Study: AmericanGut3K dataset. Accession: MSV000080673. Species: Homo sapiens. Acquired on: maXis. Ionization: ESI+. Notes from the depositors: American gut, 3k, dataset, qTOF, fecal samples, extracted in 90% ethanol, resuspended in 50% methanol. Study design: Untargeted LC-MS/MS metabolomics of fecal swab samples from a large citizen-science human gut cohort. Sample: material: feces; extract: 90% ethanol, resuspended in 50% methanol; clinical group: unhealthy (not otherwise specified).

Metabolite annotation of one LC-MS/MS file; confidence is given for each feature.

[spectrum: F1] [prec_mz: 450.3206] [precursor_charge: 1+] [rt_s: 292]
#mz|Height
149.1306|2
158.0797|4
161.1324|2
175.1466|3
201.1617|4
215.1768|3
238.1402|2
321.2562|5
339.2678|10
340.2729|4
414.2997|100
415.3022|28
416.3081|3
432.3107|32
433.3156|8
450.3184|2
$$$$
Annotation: Glycoursodeoxycholic acid, C26H43NO5, [M+H]+, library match (level 2). SMILES CC(CCC(=O)NCC(=O)O)C1CCC2C3C(O)CC4CC(O)CCC4(C)C3CCC12C Could also be Glycohyodeoxycholic acid (CC(CCC(=O)NCC(=O)O)C1CCC2C3CC(O)C4CC(O)CCC4(C)C3CCC12C).
Peaks: 450.3184 C26H44NO5+ precursor; 432.3107 C26H42NO4+ (loss of H2O); 414.2997 C26H40NO3+ (loss of 2 H2O); 339.2678 C24H35O+; 321.2562 C24H33+; 175.1466 C13H19+; 161.1324 C12H17+

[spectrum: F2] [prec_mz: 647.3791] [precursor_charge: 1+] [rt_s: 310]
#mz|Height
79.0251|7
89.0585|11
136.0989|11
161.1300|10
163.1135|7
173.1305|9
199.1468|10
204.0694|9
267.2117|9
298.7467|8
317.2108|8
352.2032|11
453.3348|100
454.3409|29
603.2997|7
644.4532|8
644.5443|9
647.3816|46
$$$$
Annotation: The ion is C36H55O10+. Confidence 0.94.
Peaks: 647.3816 C36H55O10+ precursor; 453.3348 C30H45O3+; 352.2032 C23H28O3+•; 317.2108 C20H29O3+; 267.2117 C20H27+; 199.1468 C15H19+

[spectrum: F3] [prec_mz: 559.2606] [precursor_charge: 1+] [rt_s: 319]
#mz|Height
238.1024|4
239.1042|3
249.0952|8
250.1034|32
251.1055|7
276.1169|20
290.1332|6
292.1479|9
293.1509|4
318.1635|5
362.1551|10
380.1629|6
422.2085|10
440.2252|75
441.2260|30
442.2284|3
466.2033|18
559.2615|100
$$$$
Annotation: Ion C33H36FN2O5+, likely [M+H]+ of C33H35FN2O5; structure open. Confidence 0.97.
Peaks: 559.2615 C33H36FN2O5+ precursor; 318.1635 C22H21FN+; 292.1479 C20H19FN+; 290.1332 C20H17FN+; 276.1169 C19H15FN+; 250.1034 C17H13FN+; 249.0952 C17H12FN+•; 239.1042 C8H16FN2O5+; 238.1024 C16H13FN+

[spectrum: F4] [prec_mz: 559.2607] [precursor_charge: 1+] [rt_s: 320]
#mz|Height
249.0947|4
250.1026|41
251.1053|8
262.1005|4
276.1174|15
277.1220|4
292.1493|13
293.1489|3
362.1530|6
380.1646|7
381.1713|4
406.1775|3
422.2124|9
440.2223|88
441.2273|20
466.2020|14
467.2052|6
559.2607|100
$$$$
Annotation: Ion C33H36FN2O5+, likely [M+H]+ of C33H35FN2O5; structure open. Class: Pyrroles. Confidence 0.99.
Peaks: 559.2607 C33H36FN2O5+ precursor; 292.1493 C20H19FN+; 276.1174 C19H15FN+; 262.1005 C18H13FN+; 250.1026 C17H13FN+

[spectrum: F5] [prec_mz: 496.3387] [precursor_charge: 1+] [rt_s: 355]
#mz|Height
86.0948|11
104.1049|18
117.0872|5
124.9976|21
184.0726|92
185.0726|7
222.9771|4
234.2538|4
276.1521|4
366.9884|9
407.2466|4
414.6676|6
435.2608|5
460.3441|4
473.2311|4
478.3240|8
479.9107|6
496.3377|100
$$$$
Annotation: The ion is C24H51NO7P+. Confidence 1.00.
Peaks: 496.3377 C24H51NO7P+ precursor; 184.0726 C5H15NO4P+

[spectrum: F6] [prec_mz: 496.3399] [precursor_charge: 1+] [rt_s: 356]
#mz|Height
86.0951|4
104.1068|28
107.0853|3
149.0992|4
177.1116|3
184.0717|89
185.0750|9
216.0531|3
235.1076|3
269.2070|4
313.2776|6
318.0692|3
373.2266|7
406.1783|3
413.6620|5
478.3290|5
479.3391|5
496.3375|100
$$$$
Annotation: lysophosphatidylcholine; LPC 16:0; C24H50NO7P; [M+H]+.
Peaks: 496.3375 C24H51NO7P+ precursor; 478.3290 C24H49NO6P+ (loss of H2O); 184.0717 C9H12O4+•; 104.1068 C5H14NO+

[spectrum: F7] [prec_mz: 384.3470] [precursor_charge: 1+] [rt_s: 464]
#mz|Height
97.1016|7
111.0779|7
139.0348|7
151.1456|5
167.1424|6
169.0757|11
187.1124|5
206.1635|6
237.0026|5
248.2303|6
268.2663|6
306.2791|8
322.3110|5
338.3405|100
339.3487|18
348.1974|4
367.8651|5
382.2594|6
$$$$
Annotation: The ion is C23H46NO3+. Confidence 0.99.
Peaks: 338.3405 C22H44NO+ (loss of CH2O2); 322.3110 C21H40NO+ (loss of C2H6O2); 306.2791 C20H36NO+ (loss of C3H10O2); 167.1424 C11H19O+; 97.1016 C7H13+

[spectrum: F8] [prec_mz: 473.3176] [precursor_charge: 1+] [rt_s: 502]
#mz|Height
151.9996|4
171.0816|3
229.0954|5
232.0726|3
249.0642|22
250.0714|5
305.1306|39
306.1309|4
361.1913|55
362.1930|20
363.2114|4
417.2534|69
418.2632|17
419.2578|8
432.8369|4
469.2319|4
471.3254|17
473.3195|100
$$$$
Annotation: Ion C29H46O3P+, likely [M+H]+ of C29H45O3P; structure open. Confidence 0.91.
Candidates for C29H45O3P [M+H]+, with the chance of each: CC(C)(C)c1ccc(OP(C)(=O)Oc2ccc(C(C)(C)C)cc2C(C)(C)C)c(C(C)(C)C)c1 0.25; bis(2,4-ditert-butylphenyl) methyl phosphite, COP(Oc1ccc(C(C)(C)C)cc1C(C)(C)C)Oc1ccc(C(C)(C)C)cc1C(C)(C)C 0.14; Cc1cc(C(C)(C)C)c(OP(O)Oc2ccc(C(C)(C)C)cc2C(C)(C)C)c(C(C)(C)C)c1 0.11; something else 0.50
Peaks: 473.3195 C29H46O3P+ precursor; 418.2632 C25H39O3P+•; 417.2534 C25H38O3P+ (loss of C4H8); 361.1913 C21H30O3P+; 305.1306 C17H22O3P+

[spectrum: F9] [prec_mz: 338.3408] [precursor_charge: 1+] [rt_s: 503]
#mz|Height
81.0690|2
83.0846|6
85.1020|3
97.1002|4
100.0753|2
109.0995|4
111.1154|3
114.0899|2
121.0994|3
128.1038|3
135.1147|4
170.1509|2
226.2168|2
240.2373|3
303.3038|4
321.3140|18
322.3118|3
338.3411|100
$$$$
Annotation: Ion C22H44NO+, likely [M+H]+ of C22H43NO; structure open. Confidence 0.96.
Peaks: 338.3411 C22H44NO+ precursor; 322.3118 C21H40NO+ (loss of CH4); 321.3140 C22H41O+ (loss of NH3); 303.3038 C22H39+ (loss of H2O + NH3); 226.2168 C14H28NO+; 100.0753 C5H10NO+; 97.1002 C7H13+; 85.1020 C6H13+; 83.0846 C6H11+; 81.0690 C6H9+

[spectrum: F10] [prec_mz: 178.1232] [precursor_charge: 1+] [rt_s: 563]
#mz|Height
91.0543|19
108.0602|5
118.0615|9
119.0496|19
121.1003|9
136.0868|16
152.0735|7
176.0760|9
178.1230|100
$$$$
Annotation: The ion is C11H16NO+. Confidence 0.94.
Peaks: 178.1230 C11H16NO+ precursor; 121.1003 C9H13+ (loss of C2H3NO); 119.0496 C8H7O+ (loss of C3H9N); 91.0543 C7H7+ (loss of C4H9NO)
